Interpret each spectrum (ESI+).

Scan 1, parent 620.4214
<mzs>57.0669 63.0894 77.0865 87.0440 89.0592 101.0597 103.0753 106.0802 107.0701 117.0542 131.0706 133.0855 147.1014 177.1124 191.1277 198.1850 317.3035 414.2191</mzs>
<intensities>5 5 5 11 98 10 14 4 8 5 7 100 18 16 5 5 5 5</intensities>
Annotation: C28H62NO13+; most likely C28H58O13 as [M+NH4]+. No structure assigned. Class: Organooxygen compounds. (p = 0.95). It comes off at 325 s.

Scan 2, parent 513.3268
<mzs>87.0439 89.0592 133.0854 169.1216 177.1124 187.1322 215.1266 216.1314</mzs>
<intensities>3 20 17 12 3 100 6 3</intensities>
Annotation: Ion formula C24H49O11+; adduct and structure open. Class: Fatty Acyls. (p = 0.95). It comes off at 335 s.

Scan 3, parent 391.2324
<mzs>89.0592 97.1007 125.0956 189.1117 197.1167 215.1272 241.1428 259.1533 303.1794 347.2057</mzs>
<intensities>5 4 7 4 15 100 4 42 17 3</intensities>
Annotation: C19H35O8+; most likely C19H34O8 as [M+H]+. No structure assigned. (p = 0.80). It comes off at 337 s.
Possible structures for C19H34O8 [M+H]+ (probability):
19% O=C1CCCCCCCC(=O)OCCOCCOCCOCCOCCO1 (in silico)
81% none of these

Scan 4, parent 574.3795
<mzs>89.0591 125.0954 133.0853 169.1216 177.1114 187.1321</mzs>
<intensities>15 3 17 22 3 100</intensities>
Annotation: C26H56NO12+; most likely C26H52O12 as [M+NH4]+. No structure assigned. Class: Fatty Acyls. (p = 0.99). It comes off at 339 s.
Possible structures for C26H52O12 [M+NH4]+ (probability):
16% O=C(CCCCCCCO)OCCOCCOCCOCCOCCOCCOCCOCCOCCO (in silico)
3% CCCCCC(O)CC(=O)OCCOCCOCCOCCOCCOCCOCCOCCOCCO (in silico)
81% none of these

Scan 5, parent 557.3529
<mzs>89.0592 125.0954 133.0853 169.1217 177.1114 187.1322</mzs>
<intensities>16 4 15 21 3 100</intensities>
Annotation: Ion formula C26H53O12+; adduct and structure open. (p = 0.99). It comes off at 340 s.

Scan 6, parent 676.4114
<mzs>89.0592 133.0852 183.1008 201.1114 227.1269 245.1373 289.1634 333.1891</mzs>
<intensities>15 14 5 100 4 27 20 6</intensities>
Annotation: C30H62NO15+; most likely C30H58O15 as [M+NH4]+. No structure assigned. (p = 0.92). It comes off at 343 s.
Possible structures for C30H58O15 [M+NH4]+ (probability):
7% O=C(O)CCCCCCC(=O)OCCOCCOCCOCCOCCOCCOCCOCCOCCOCCOCCO (in silico)
4% O=C(CCCCCCC(=O)OCCOCCOCCOCCOCCOCCO)OCCOCCOCCOCCOCCO (in silico)
89% none of these

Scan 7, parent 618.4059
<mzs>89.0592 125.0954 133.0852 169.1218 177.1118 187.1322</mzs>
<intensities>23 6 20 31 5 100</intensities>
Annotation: C28H60NO13+; most likely C28H56O13 as [M+NH4]+. No structure assigned. Class: Fatty Acyls. (p = 0.99). It comes off at 345 s.
Possible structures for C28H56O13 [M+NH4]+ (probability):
16% O=C(CCCCCCCO)OCCOCCOCCOCCOCCOCCOCCOCCOCCOCCO (in silico)
4% CCCCCC(O)CC(=O)OCCOCCOCCOCCOCCOCCOCCOCCOCCOCCO (in silico)
80% none of these

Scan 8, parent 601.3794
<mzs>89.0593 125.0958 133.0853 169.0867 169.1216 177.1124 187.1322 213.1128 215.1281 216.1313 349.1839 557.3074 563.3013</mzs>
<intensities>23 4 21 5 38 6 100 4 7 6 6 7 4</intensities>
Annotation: Ion formula C28H57O13+; adduct and structure open. This ion alone may not settle the call. (p = 0.97). It comes off at 346 s.

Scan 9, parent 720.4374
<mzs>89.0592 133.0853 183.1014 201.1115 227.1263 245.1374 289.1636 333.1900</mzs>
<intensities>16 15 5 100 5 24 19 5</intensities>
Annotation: C32H66NO16+; most likely C32H62O16 as [M+NH4]+. No structure assigned. (p = 0.91). It comes off at 347 s.
Possible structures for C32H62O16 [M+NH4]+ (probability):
8% O=C(CCCCCCC(=O)OCCOCCOCCOCCOCCOCCO)OCCOCCOCCOCCOCCOCCO (in silico)
8% O=C(O)CCCCCCC(=O)OCCOCCOCCOCCOCCOCCOCCOCCOCCOCCOCCOCCO (in silico)
84% none of these

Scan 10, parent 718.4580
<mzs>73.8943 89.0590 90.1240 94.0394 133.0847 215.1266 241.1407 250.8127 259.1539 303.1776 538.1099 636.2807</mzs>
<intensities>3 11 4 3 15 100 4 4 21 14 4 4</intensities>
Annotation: C33H68NO15+; most likely C33H64O15 as [M+NH4]+. No structure assigned. (p = 0.92). It comes off at 370 s.

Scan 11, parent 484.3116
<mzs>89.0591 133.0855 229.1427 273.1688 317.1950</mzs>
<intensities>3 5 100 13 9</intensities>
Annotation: C22H46NO10+; most likely C22H42O10 as [M+NH4]+. No structure assigned. (p = 0.97). It comes off at 376 s.
Possible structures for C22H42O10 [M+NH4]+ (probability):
18% O=C(O)CCCCCCCCC(=O)OCCOCCOCCOCCOCCOCCO (in silico)
6% bis[2-[2-(2-hydroxyethoxy)ethoxy]ethyl] decanedioate, O=C(CCCCCCCCC(=O)OCCOCCOCCO)OCCOCCOCCO
76% none of these

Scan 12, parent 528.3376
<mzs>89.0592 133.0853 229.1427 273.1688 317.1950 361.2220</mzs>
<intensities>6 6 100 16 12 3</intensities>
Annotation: C24H50NO11+; most likely C24H46O11 as [M+NH4]+. No structure assigned. (p = 0.96). It comes off at 382 s.

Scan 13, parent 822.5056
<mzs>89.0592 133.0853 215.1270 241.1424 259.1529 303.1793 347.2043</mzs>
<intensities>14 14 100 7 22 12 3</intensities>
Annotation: C37H76NO18+; most likely C37H72O18 as [M+NH4]+. No structure assigned. (p = 0.95). It comes off at 382 s.
Possible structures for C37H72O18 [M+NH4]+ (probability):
17% O=C(O)CCCCCCCC(=O)OCCOCCOCCOCCOCCOCCOCCOCCOCCOCCOCCOCCOCCOCCO (in silico)
83% none of these

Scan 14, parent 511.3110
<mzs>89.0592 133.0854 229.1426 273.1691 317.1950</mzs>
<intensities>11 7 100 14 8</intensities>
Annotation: C24H47O11+; most likely C24H46O11 as [M+H]+. No structure assigned. (p = 0.95). It comes off at 383 s.

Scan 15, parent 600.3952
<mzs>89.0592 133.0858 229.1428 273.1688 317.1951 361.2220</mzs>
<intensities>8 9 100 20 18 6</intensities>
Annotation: C28H58NO12+; most likely C28H54O12 as [M+NH4]+. No structure assigned. (p = 0.98). It comes off at 387 s.

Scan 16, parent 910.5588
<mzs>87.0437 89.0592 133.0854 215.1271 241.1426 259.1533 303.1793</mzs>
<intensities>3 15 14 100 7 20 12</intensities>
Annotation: C41H84NO20+; most likely C41H80O20 as [M+NH4]+. No structure assigned. (p = 0.95). It comes off at 388 s.
Possible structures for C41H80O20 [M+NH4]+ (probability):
20% O=C(O)CCCCCCCC(=O)OCCOCCOCCOCCOCCOCCOCCOCCOCCOCCOCCOCCOCCOCCOCCOCCO (in silico)
80% none of these

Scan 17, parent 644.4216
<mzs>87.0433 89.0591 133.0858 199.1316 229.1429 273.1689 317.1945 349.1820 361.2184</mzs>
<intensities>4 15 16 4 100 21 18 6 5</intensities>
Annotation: C30H62NO13+; most likely C30H58O13 as [M+NH4]+. No structure assigned. (p = 0.96). It comes off at 392 s.

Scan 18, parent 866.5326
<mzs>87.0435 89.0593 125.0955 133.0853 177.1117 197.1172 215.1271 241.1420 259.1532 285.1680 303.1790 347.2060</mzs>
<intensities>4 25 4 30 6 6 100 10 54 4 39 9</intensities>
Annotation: C39H80NO19+; most likely C39H76O19 as [M+NH4]+. No structure assigned. (p = 0.95). It comes off at 393 s.
Possible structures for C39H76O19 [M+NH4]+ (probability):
20% O=C(O)CCCCCCCC(=O)OCCOCCOCCOCCOCCOCCOCCOCCOCCOCCOCCOCCOCCOCCOCCO (in silico)
80% none of these

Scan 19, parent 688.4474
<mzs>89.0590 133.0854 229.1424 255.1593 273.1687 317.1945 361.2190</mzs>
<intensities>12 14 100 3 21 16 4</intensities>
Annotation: C32H66NO14+; most likely C32H62O14 as [M+NH4]+. No structure assigned. (p = 0.99). It comes off at 395 s.

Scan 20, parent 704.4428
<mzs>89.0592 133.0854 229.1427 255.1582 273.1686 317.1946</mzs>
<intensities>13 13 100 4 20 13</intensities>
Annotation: C32H66NO15+; most likely C32H62O15 as [M+NH4]+. No structure assigned. (p = 0.94). It comes off at 398 s.
Possible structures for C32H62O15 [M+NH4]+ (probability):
12% O=C(O)CCCCCCCCC(=O)OCCOCCOCCOCCOCCOCCOCCOCCOCCOCCOCCO (in silico)
4% O=C(CCCCCCCCC(=O)OCCOCCOCCOCCOCCOCCO)OCCOCCOCCOCCOCCO (in silico)
84% none of these

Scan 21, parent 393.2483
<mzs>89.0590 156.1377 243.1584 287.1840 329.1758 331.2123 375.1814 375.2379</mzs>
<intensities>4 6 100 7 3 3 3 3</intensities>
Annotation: Level 4: C19H36O8 | [M+H]+. It comes off at 400 s.

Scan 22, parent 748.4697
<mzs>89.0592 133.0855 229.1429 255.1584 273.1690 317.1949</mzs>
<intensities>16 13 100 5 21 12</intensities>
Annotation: C34H70NO16+; most likely C34H66O16 as [M+NH4]+. No structure assigned. (p = 0.94). It comes off at 401 s.
Possible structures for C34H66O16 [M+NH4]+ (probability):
9% O=C(O)CCCCCCCCC(=O)OCCOCCOCCOCCOCCOCCOCCOCCOCCOCCOCCOCCO (in silico)
7% O=C(CCCCCCCCC(=O)OCCOCCOCCOCCOCCOCCO)OCCOCCOCCOCCOCCOCCO (in silico)
84% none of these

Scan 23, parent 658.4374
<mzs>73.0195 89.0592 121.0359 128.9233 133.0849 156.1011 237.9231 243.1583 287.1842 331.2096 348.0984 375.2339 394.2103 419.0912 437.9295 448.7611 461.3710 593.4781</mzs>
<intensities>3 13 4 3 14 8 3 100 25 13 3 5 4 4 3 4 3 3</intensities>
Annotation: Not annotated. It comes off at 422 s.

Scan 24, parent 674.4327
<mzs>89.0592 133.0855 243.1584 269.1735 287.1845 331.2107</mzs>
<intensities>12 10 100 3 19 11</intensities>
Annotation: C31H64NO14+; most likely C31H60O14 as [M+NH4]+. No structure assigned. (p = 0.91). It comes off at 424 s.
Possible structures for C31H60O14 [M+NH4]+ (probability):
9% O=C(O)CCCCCCCCCC(=O)OCCOCCOCCOCCOCCOCCOCCOCCOCCOCCO (in silico)
3% O=C(CCCCCCCCCC(=O)OCCOCCOCCOCCOCCOCCO)OCCOCCOCCOCCO (in silico)
88% none of these

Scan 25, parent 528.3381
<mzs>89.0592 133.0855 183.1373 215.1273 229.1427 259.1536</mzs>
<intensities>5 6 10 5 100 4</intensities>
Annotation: C24H50NO11+; most likely C24H46O11 as [M+NH4]+. No structure assigned. (p = 0.92). It comes off at 425 s.

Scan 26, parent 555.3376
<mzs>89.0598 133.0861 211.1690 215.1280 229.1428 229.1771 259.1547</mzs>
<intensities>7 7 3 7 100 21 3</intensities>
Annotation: Ion formula C26H51O12+; adduct and structure open. (p = 0.99). It comes off at 429 s.

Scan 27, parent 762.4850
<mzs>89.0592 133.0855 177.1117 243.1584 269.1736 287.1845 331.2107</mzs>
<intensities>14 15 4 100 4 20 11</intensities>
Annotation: C35H72NO16+; most likely C35H68O16 as [M+NH4]+. No structure assigned. (p = 0.94). It comes off at 429 s.
Possible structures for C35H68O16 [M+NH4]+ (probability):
19% O=C(O)CCCCCCCCCC(=O)OCCOCCOCCOCCOCCOCCOCCOCCOCCOCCOCCOCCO (in silico)
81% none of these

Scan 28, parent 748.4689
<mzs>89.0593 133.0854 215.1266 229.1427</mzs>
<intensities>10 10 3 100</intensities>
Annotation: C34H70NO16+; most likely C34H66O16 as [M+NH4]+. No structure assigned. (p = 0.97). It comes off at 440 s.
Possible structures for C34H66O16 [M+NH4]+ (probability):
9% COC(=O)CCCCCCCC(=O)OCCOCCOCCOCCOCCOCCOCCOCCOCCOCCOCCOCCO (in silico)
3% O=C(O)CCCCCCCCC(=O)OCCOCCOCCOCCOCCOCCOCCOCCOCCOCCOCCOCCO (in silico)
88% none of these

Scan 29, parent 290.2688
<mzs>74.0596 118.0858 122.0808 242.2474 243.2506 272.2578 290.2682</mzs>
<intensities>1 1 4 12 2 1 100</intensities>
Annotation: C16H36NO3+; most likely C16H35NO3 as [M+H]+. No structure assigned. Class: Organonitrogen compounds. (p = 0.79). It comes off at 454 s.
Possible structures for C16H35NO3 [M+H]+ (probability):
46% N,N-bis(2-hydroxyethyl)dodecan-1-amine oxide, CCCCCCCCCCCC[N+]([O-])(CCO)CCO
54% none of these

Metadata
Source given for the study: environmental samples
Acquired on: LTQ Orbitrap Elite
Study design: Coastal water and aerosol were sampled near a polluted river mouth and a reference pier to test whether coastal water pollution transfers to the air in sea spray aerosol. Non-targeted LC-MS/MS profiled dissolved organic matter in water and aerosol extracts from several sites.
Material: seawater or river water
Latitude and longitude as deposited: 32.63 N, 117.14 W
Setting: surf zone
Method: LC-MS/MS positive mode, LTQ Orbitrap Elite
Extract: PPL solid-phase extraction
Project: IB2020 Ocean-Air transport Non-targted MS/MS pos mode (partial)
